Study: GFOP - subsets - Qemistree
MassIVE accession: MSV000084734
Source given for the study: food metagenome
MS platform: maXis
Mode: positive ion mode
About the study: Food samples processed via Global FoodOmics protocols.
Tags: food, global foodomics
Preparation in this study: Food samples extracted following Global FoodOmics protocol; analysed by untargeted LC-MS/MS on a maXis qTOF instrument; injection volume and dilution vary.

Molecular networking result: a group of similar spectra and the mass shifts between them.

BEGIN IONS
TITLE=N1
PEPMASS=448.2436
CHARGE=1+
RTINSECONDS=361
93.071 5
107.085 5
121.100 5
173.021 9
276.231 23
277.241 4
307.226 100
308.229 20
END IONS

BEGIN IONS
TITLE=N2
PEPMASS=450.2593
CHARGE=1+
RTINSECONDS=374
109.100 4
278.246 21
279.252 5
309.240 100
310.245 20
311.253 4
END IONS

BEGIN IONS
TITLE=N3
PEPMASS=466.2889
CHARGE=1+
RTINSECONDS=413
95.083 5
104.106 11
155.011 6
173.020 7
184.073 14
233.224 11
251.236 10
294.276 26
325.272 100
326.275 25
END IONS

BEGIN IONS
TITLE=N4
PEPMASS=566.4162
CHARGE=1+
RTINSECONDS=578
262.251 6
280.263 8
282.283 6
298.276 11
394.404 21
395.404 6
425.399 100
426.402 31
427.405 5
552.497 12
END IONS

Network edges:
N2 vs N1: delta m/z 2.016, +H2
N3 vs N2: delta m/z 16.030, +CH4
N4 vs N2: delta m/z 116.157, +C8H20

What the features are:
N2: LPE 16:2, C21H40NO7P, [M+H]+; lysophosphatidylethanolamine by its class-specific fragments.
N1: Peaks explained: 307.226 C19H31O3+, 276.231 C18H30NO+, 173.021 C3H10O6P+, 93.071 C7H9+. Fragments are those of a lysophosphatidylethanolamine. Mass fits LPE 16:3, C21H38NO7P, as [M+H]+. Double-bond position and branching are not determined.
N3: The ion is C22H45NO7P+. Class: Glycerophospholipids.
N4: Lipid: LPE 24:0 (C29H60NO7P, [M+H]+).
